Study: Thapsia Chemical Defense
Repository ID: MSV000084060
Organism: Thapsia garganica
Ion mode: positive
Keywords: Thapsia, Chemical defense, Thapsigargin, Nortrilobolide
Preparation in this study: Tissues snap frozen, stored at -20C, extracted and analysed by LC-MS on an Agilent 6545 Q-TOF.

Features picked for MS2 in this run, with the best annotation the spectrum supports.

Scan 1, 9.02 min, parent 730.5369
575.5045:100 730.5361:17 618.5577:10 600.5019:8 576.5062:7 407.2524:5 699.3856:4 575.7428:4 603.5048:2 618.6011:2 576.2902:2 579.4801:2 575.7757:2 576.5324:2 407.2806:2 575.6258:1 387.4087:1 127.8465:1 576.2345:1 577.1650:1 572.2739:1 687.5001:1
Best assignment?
The ion is C40H77NO8P+. Estimated probability 1.00.
Assigned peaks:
- 407.2524 C20H40O6P+
- 575.5045 C37H67O4+
- 730.5361 precursor

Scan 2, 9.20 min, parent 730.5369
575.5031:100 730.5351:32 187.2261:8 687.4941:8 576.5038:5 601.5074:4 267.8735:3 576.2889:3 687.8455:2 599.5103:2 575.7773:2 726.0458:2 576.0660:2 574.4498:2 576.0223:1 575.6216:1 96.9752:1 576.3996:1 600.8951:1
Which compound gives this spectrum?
The ion is C40H77NO8P+. Likely class: Glycerophospholipids. Estimated probability 1.00.
Assigned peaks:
- 575.5031 C37H67O4+
- 687.4941 C38H72O8P+
- 730.5351 precursor

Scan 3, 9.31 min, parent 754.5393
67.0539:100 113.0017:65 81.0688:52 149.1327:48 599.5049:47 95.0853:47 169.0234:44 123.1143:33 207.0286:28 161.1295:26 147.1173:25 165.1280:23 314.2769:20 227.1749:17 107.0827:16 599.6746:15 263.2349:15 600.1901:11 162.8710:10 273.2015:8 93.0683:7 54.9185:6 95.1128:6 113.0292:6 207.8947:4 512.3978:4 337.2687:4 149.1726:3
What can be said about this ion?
The ion is C42H77NO8P+. Estimated probability 0.95.
Assigned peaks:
- 67.0539 C5H7+
- 81.0688 C6H9+
- 95.0853 C7H11+
- 147.1173 C11H15+
- 149.1327 C11H17+
- 207.0286 C10H7O5+
- 263.2349 C18H31O+
- 599.5049 C39H67O4+

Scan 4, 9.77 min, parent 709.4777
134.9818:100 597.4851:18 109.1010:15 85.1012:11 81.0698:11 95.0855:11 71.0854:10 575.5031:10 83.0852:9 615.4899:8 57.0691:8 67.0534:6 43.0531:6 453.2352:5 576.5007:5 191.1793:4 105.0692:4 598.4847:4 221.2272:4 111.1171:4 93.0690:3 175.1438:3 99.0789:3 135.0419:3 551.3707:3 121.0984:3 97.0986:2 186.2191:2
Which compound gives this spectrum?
C38H71NaO8P+; most likely C38H71O8P as [M+Na]+. No structure assigned. Estimated probability 0.93.
Chance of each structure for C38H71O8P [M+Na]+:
- 30% CCCCCC=CCC=CCCCCCCCC(=O)OC(COC(=O)CCCCCCCCCCCCCCC)COP(=O)(O)OC
- 8% CCCCCCC=CCC=CCCCCCCCC(=O)OC(COC(=O)CCCCCCCCCCCCCC)COP(=O)(O)OC
- 4% CCCCC=CCC=CCCCCCCCC(=O)OC(COC(=O)CCCCCCCCCCCCCCCC)COP(=O)(O)OC
- 4% CCCCCC=CCC=CCCCCCCCCCC(=O)OC(COC(=O)CCCCCCCCCCCCC)COP(=O)(O)OC
- 3% CCCCCC=CCC=CCCCCCCCC(=O)OCC(COP(=O)(O)OC)OC(=O)CCCCCCCCCCCCCCC (in silico)
- 51% other
Assigned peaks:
- 43.0531 C3H7+
- 57.0691 C4H9+
- 67.0534 C5H7+
- 71.0854 C5H11+
- 81.0698 C6H9+
- 83.0852 C6H11+
- 85.1012 C6H13+
- 95.0855 C7H11+
- 105.0692 C8H9+
- 109.1010 C8H13+
- 134.9818 CH5NaO4P+
- 191.1793 C14H23+
- 453.2352 C22H39NaO6P+
- 575.5031 C37H67O4+
- 615.4899 C37H68NaO5+

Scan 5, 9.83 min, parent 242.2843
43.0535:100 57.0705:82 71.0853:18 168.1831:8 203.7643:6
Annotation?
The ion is C16H36N+. Likely class: Organonitrogen compounds. Estimated probability 1.00.
Assigned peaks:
- 43.0535 C3H7+
- 57.0705 C4H9+
- 71.0853 C5H11+

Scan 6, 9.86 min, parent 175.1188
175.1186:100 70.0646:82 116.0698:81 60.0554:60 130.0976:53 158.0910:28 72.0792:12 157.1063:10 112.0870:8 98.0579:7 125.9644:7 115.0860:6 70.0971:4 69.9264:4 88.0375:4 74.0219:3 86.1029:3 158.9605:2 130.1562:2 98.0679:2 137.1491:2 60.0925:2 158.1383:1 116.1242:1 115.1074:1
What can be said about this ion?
Putatively Arginine (C6H14N4O2, [M+H]+): NC(=N)NCCCC(N)C(=O)O.
Assigned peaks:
- 70.0646 C4H8N+
- 112.0870 C5H10N3+
- 115.0860 C5H11N2O+
- 116.0698 C5H10NO2+ (piece *CCCC(N)C(=O)O)
- 130.0976 C5H12N3O+
- 158.0910 C6H12N3O2+
- 175.1186 precursor

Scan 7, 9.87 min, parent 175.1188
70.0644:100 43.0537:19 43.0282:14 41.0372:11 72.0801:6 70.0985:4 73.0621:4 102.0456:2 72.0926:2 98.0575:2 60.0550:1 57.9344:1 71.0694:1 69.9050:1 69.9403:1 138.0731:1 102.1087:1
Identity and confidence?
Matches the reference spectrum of Arginine. Formula C6H14N4O2, ion [M+H]+, structure N=C(N)NCCCC(N)C(=O)O.
Assigned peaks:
- 43.0537 C3H7+
- 70.0644 C4H8N+

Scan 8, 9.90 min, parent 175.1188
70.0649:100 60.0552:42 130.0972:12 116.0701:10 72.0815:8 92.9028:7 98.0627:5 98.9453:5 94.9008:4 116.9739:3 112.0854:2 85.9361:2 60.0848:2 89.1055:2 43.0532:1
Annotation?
Putatively Arginine (C6H14N4O2, [M+H]+): N=C(N)NCCCC(N)C(=O)O.
Assigned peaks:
- 70.0649 C4H8N+
- 72.0815 C4H10N+
- 116.0701 C5H10NO2+ (piece *CCCC(N)C(=O)O)
- 130.0972 C5H12N3O+
